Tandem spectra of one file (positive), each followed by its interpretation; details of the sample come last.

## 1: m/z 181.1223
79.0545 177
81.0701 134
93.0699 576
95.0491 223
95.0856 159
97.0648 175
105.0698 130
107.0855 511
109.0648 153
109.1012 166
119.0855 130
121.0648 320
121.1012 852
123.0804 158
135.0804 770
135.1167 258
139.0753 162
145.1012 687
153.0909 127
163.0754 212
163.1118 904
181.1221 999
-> The ion is C11H17O2+. (p = 1.00). Retention time: 115 s.
Peak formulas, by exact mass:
  79.0545 C6H7+
  81.0701 C6H9+
  93.0699 C7H9+ loss of C4H8O2
  95.0491 C6H7O+ loss of C5H10O
  95.0856 C7H11+ loss of C4H6O2
  97.0648 C6H9O+ loss of C5H8O
  105.0698 C8H9+ loss of C3H8O2
  107.0855 C8H11+ loss of C3H6O2
  109.0648 C7H9O+ loss of C4H8O
  109.1012 C8H13+ loss of C3H4O2
  119.0855 C9H11+ loss of C2H6O2
  121.0648 C8H9O+ loss of C3H8O
  123.0804 C8H11O+ loss of C3H6O
  135.0804 C9H11O+ loss of C2H6O
  139.0753 C8H11O2+ loss of C3H6
  153.0909 C9H13O2+ loss of C2H4
  163.1118 C11H15O+ loss of H2O
  181.1221 C11H17O2+ (precursor)

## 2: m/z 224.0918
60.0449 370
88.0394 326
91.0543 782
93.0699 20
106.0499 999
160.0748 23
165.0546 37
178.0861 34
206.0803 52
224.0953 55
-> C11H14NO4+; most likely C11H13NO4 as [M+H]+. No structure assigned. Class: Carboxylic acids and derivatives. (p = 0.99). Retention time: 115 s.
Structure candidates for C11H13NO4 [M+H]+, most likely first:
  phenylacetylserine, O=C(Cc1ccccc1)NC(CO)C(=O)O 0.23
  something else 0.77
Peak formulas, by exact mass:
  60.0449 C2H6NO+
  88.0394 C3H6NO2+
  91.0543 C7H7+
  106.0499 C3H8NO3+
  206.0803 C11H12NO3+ loss of H2O

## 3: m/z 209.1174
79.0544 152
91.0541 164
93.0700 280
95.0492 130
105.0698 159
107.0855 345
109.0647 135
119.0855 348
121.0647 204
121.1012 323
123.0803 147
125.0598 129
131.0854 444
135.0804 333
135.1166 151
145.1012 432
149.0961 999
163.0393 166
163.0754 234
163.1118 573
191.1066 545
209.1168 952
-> The ion is C12H17O3+. (p = 1.00). Retention time: 117 s.
Peak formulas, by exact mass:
  79.0544 C6H7+
  91.0541 C7H7+
  93.0700 C7H9+
  95.0492 C6H7O+
  105.0698 C8H9+
  107.0855 C8H11+
  109.0647 C7H9O+
  119.0855 C9H11+ loss of C3H6O3
  121.0647 C8H9O+ loss of C4H8O2
  123.0803 C8H11O+ loss of C4H6O2
  125.0598 C7H9O2+ loss of C5H8O
  135.0804 C9H11O+ loss of C3H6O2
  149.0961 C10H13O+ loss of C2H4O2
  163.0754 C10H11O2+ loss of C2H6O
  163.1118 C11H15O+ loss of CH2O2
  191.1066 C12H15O2+ loss of H2O
  209.1168 C12H17O3+ (precursor)

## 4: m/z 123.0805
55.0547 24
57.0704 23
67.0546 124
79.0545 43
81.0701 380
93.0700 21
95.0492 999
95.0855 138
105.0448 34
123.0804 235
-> The ion is C8H11O+. (p = 1.00). Retention time: 117 s.
Peak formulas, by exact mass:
  67.0546 C5H7+ loss of C3H4O
  79.0545 C6H7+ loss of C2H4O
  81.0701 C6H9+ loss of C2H2O
  95.0492 C6H7O+ loss of C2H4
  95.0855 C7H11+ loss of CO
  123.0804 C8H11O+ (precursor)

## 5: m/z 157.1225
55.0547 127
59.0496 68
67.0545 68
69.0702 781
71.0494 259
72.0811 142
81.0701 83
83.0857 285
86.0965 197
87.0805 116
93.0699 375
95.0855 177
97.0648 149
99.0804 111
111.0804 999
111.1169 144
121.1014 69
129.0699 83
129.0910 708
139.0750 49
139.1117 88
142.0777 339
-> Level 4: C9H16O2 | [M+H]+. Retention time: 118 s.
Peak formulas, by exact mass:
  55.0547 C4H7+
  59.0496 C3H7O+ loss of C6H10O
  67.0545 C5H7+ loss of C4H10O2
  69.0702 C5H9+ loss of C4H8O2
  71.0494 C4H7O+ loss of C5H10O
  81.0701 C6H9+ loss of C3H8O2
  83.0857 C6H11+ loss of C3H6O2
  87.0805 C5H11O+ loss of C4H6O
  93.0699 C7H9+ loss of C2H8O2
  95.0855 C7H11+ loss of C2H6O2
  97.0648 C6H9O+ loss of C3H8O
  99.0804 C6H11O+ loss of C3H6O
  111.0804 C7H11O+ loss of C2H6O
  111.1169 C8H15+ loss of CH2O2
  129.0910 C7H13O2+ loss of C2H4
  139.1117 C9H15O+ loss of H2O

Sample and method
Source given for the study: environmental samples
Instrument: Q Exactive
Study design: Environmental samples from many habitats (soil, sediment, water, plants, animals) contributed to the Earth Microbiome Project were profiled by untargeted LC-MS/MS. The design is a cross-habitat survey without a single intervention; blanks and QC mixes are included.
Preparation in this study: Extraction in 7:3 MeOH:water (bulk) or 9:1 ethanol:water (swabs), Oasis HLB SPE, Vanquish UHPLC Kinetex C18, Q Exactive positive-mode DDA.
Method: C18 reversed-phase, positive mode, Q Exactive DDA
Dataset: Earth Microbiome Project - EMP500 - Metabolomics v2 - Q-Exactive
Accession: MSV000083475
